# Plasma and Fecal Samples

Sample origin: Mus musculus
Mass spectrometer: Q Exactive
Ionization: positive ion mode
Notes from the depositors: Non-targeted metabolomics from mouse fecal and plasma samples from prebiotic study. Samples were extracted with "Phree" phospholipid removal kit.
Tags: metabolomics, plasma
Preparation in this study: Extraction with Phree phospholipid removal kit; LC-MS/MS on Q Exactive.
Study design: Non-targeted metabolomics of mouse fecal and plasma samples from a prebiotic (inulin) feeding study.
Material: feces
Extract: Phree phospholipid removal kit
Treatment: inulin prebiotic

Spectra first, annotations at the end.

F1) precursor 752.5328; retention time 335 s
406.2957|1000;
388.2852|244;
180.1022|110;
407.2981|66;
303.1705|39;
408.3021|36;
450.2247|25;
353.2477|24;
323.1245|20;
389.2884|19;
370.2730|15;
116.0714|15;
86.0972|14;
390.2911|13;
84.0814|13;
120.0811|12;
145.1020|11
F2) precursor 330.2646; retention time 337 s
312.2533|1000 C18H34NO3+;
294.2428|271 C18H32NO2+;
295.2268|141 C18H31O3+;
330.2647|111 precursor;
277.2162|108 C18H29O2+;
276.2319|58 C18H30NO+;
182.1177|51;
81.0705|50 C6H9+;
109.1016|48 C8H13+;
93.0704|40 C7H9+;
128.1072|39;
95.0861|36;
121.1015|34;
173.1176|33;
135.1169|31;
100.1126|31;
107.0859|30;
119.0858|28
F3) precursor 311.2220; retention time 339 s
275.2007|1000 C18H27O2+;
293.2112|560 C18H29O3+;
179.1068|351 C11H15O2+;
161.0963|327 C11H13O+;
93.0705|312 C7H9+;
141.1276|302 C9H17O+;
95.0861|291 C7H11+;
119.0859|275 C9H11+;
133.1014|267 C10H13+;
107.0860|265 C8H11+;
257.1901|264 C18H25O+;
81.0705|243 C6H9+;
121.1015|217 C9H13+;
105.0703|190 C8H9+;
159.1168|189 C12H15+;
109.1017|183 C8H13+;
151.1119|182 C10H15O+;
131.0858|182 C10H11+
F4) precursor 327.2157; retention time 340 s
327.2132|1000;
291.1954|972 C18H27O3+;
273.1851|357 C18H25O2+;
123.0808|295 C8H11O+;
95.0861|203 C7H11+;
149.0964|189 C10H13O+;
81.0705|172 C6H9+;
93.0705|166 C7H9+;
309.2052|161 C18H29O4+;
125.0964|150 C8H13O+;
107.0860|137 C8H11+;
105.0704|134 C8H9+;
121.1016|128 C9H13+;
99.0810|120 C6H11O+;
131.0857|119 C10H11+;
109.0652|115 C7H9O+;
119.0859|114 C9H11+;
79.0549|114 C6H7+
F5) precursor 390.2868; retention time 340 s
76.0401|1000 C2H6NO2+;
279.2322|862 C18H31O2+;
95.0861|547 C7H11+;
354.2638|508 C20H36NO4+;
81.0706|474 C6H9+;
104.0712|462 C4H10NO2+;
109.1016|419 C8H13+;
261.2214|312 C18H29O+;
121.1016|302 C9H13+;
372.2690|301;
123.1172|254 C9H15+;
135.1170|228 C10H15+;
107.0860|204 C8H11+;
93.0705|196 C7H9+;
147.1169|158 C11H15+;
297.2429|158 C18H33O3+;
133.1013|153 C10H13+;
336.2541|149 C20H34NO3+
F6) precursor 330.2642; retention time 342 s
312.2534|1000 C18H34NO3+;
330.2642|338 precursor;
294.2430|278 C18H32NO2+;
295.2268|186 C18H31O3+;
173.1175|141 C9H17O3+;
277.2163|123 C18H29O2+;
109.1016|67 C8H13+;
276.2323|65 C18H30NO+;
155.1068|61 C9H15O2+;
198.1491|61 C11H20NO2+;
216.1598|59 C11H22NO3+;
95.0849|57 C7H11+;
81.0694|55 C6H9+;
144.1385|55 C8H18NO+;
100.1114|54 C6H14N+;
182.1178|52;
93.0693|47 C7H9+;
172.1335|46 C9H18NO2+
F7) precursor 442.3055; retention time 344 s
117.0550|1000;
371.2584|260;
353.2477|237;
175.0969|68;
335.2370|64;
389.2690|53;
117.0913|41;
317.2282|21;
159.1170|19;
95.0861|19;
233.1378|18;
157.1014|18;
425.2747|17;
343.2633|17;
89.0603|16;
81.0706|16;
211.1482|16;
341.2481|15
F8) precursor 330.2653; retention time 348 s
312.2534|1000 C18H34NO3+;
173.1176|379 C9H17O3+;
330.2649|273 precursor;
114.1282|263 C7H16N+;
195.1382|239;
294.2430|212 C18H32NO2+;
277.2165|198 C18H29O2+;
81.0706|193 C6H9+;
109.1017|184 C8H13+;
295.2269|172 C18H31O3+;
149.1327|161 C11H17+;
155.1068|158 C9H15O2+;
95.0861|110 C7H11+;
93.0705|100 C7H9+;
135.1170|87 C10H15+;
107.0861|86 C8H11+;
121.1015|84 C9H13+;
213.1489|84 C12H21O3+

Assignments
F1 (752.5328): Not annotated.
F2 (330.2646): Ion formula C18H36NO4+; adduct and structure open.
F3 (311.2220): Ion formula C18H31O4+; adduct and structure open.
F4 (327.2157): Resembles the [M+H-H2O]+ spectrum of FA 18:2;O3 (m/z 311.2217); the precursor differs by +O. Ion formula C18H31O5+. Likely change: an extra oxygen (hydroxylated or oxidized form). The scaffold is a hypothesis.
F5 (390.2868): Ion C20H40NO6+, likely [M+H]+ of C20H39NO6; structure open. Likely class: Carboxylic acids and derivatives. (p = 0.96).
Chance of each structure for C20H39NO6 [M+H]+: O=C(O)CNC(=O)CCCCCCCC(O)C(O)CCCCCCCCO (in silico) 0.12; other 0.88
F6 (330.2642): Ion formula C18H36NO4+; adduct and structure open. (p = 1.00)
F7 (442.3055): Unknown.
F8 (330.2653): Ion formula C18H36NO4+; adduct and structure open.
